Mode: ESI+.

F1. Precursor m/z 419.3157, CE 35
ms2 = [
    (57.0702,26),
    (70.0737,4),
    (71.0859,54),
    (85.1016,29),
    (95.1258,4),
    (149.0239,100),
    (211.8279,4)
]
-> Best formula C26H42O4 as [M+H]+; not identified further. Elutes at 8.4 min.
Peak assignments: 57.0702 = C4H9+; 71.0859 = C5H11+; 85.1016 = C6H13+; 149.0239 = C8H5O3+

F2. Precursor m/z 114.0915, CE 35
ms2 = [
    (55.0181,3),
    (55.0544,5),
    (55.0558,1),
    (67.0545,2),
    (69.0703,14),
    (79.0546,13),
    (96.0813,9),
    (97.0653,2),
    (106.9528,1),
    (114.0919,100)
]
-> Composition C6H12NO+; not identified further. Confidence 1.00. Elutes at 8.4 min.
Peak assignments: 55.0181 = C3H3O+ (loss of C3H9N); 55.0544 = C4H7+ (loss of C2H5NO); 67.0545 = C5H7+ (loss of CH5NO); 69.0703 = C5H9+ (loss of CH3NO); 79.0546 = C6H7+ (loss of H2O + NH3); 96.0813 = C6H10N+ (loss of H2O); 97.0653 = C6H9O+ (loss of NH3); 114.0919 = C6H12NO+ (precursor)

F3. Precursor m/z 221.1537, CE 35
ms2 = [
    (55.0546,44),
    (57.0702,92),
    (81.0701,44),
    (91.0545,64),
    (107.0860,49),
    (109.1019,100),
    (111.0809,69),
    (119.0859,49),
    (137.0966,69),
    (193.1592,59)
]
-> Composition C14H21O2+; not identified further. Confidence 1.00. Elutes at 8.4 min.
Peak assignments: 55.0546 = C4H7+; 57.0702 = C4H9+; 81.0701 = C6H9+; 91.0545 = C7H7+; 107.0860 = C8H11+; 109.1019 = C8H13+; 111.0809 = C7H11O+; 119.0859 = C9H11+; 137.0966 = C9H13O+ (loss of C5H8O); 193.1592 = C13H21O+ (loss of CO)

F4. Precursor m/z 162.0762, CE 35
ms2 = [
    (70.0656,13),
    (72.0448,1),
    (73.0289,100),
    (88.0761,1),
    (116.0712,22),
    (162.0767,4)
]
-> Composition C6H12NO4+; not identified further. Confidence 0.99. Elutes at 8.4 min.
Peak assignments: 70.0656 = C4H8N+ (loss of C2H4O4); 73.0289 = C3H5O2+ (loss of C3H7NO2); 116.0712 = C5H10NO2+ (loss of CH2O2); 162.0767 = C6H12NO4+ (precursor)

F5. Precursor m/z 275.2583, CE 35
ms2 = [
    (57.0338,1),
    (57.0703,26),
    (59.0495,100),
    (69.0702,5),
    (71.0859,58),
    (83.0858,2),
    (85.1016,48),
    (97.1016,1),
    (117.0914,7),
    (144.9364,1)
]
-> C16H35O3+; most likely C16H34O3 as [M+H]+. No structure assigned. Confidence 0.99. Elutes at 8.4 min.
Peak assignments: 57.0703 = C4H9+; 59.0495 = C3H7O+; 69.0702 = C5H9+; 71.0859 = C5H11+; 85.1016 = C6H13+; 117.0914 = C6H13O2+
Structure candidates for C16H34O3 [M+H]+, most likely first: 1-(1-decoxypropan-2-yloxy)propan-2-ol, CCCCCCCCCCOCC(C)OCC(C)O: 0.11; CC(C)CCCC(C)CCOCC(C)OCC(C)O (in silico): 0.08; other: 0.81

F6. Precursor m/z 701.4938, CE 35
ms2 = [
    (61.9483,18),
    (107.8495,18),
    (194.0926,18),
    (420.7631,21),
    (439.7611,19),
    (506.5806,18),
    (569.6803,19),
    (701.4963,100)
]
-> Not annotated. Elutes at 8.5 min.

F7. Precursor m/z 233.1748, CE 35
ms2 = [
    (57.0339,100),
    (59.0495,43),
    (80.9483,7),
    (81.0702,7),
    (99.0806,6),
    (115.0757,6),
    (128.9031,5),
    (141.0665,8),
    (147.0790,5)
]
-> Composition C12H25O4+; not identified further. Confidence 0.98. Elutes at 8.5 min.
Peak assignments: 57.0339 = C3H5O+; 59.0495 = C3H7O+; 81.0702 = C6H9+; 99.0806 = C6H11O+; 115.0757 = C6H11O2+
Structure candidates, most likely first: C=CCOCC(C)OCC(C)OCC(C)O as [M+H]+: 0.05; Tetrapropylene glycol, CC(O)COC(C)COC(C)COC(C)CO as [M+H-H2O]+: 0.05; other: 0.90

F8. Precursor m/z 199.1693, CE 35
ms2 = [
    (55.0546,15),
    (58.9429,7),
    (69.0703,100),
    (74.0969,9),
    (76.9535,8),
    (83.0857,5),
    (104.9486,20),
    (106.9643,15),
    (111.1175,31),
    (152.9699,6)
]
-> Composition C12H23O2+; not identified further. Confidence 1.00. Elutes at 8.4 min.
Peak assignments: 55.0546 = C4H7+; 69.0703 = C5H9+; 83.0857 = C6H11+; 111.1175 = C8H15+ (loss of C4H8O2)

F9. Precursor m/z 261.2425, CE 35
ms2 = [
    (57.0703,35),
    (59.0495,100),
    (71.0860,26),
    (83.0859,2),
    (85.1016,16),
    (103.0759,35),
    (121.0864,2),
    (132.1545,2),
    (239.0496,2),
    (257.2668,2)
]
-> C15H33O3+; most likely C15H32O3 as [M+H]+. No structure assigned. Confidence 0.97. Elutes at 8.5 min.
Peak assignments: 57.0703 = C4H9+; 59.0495 = C3H7O+; 71.0860 = C5H11+; 85.1016 = C6H13+; 103.0759 = C5H11O2+
Structure candidates for C15H32O3 [M+H]+, most likely first: 1-[2-(2-methoxyethoxy)ethoxy]decane, CCCCCCCCCCOCCOCCOC: 0.45; other: 0.55

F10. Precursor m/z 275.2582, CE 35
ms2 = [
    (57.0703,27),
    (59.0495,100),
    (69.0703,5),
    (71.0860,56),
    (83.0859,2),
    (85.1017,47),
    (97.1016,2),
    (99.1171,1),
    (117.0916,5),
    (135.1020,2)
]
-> C16H35O3+; most likely C16H34O3 as [M+H]+. No structure assigned. Confidence 0.99. Elutes at 8.5 min.
Peak assignments: 57.0703 = C4H9+; 59.0495 = C3H7O+; 69.0703 = C5H9+; 71.0860 = C5H11+; 85.1017 = C6H13+; 117.0916 = C6H13O2+
Structure candidates for C16H34O3 [M+H]+, most likely first: 1-(1-decoxypropan-2-yloxy)propan-2-ol, CCCCCCCCCCOCC(C)OCC(C)O: 0.11; CC(C)CCCC(C)CCOCC(C)OCC(C)O (in silico): 0.08; other: 0.81

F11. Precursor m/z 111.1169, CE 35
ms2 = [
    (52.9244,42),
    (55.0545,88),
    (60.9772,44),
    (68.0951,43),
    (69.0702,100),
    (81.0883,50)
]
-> Composition C8H15+; not identified further. Confidence 1.00. Elutes at 8.5 min.
Peak assignments: 55.0545 = C4H7+ (loss of C4H8); 69.0702 = C5H9+ (loss of C3H6)
Structure candidates, most likely first: 1-Octen-3-ol, C=CC(O)CCCCC as [M+H-H2O]+: 0.28; pent-3-en-2-ylcyclopropane, CC=CC(C)C1CC1 as [M+H]+: 0.04; 1-methyl-2-propan-2-ylcyclobutene, CC1=C(C(C)C)CC1 as [M+H]+: 0.03; other: 0.65

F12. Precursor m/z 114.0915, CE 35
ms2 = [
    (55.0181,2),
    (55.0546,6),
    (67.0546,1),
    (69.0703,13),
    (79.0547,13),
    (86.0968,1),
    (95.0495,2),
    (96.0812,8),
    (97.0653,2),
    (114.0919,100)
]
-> Composition C6H12NO+; not identified further. Confidence 1.00. Elutes at 8.5 min.
Peak assignments: 55.0181 = C3H3O+ (loss of C3H9N); 55.0546 = C4H7+ (loss of C2H5NO); 67.0546 = C5H7+ (loss of CH5NO); 69.0703 = C5H9+ (loss of CH3NO); 79.0547 = C6H7+ (loss of H2O + NH3); 86.0968 = C5H12N+ (loss of CO); 96.0812 = C6H10N+ (loss of H2O); 97.0653 = C6H9O+ (loss of NH3); 114.0919 = C6H12NO+ (precursor)

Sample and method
Sample origin: Vibrio cholerae
Acquired on: Thermo Fusion Orbitrap
Material: bacterial cells
Strain: N16961 background
Method: rp pos
Sample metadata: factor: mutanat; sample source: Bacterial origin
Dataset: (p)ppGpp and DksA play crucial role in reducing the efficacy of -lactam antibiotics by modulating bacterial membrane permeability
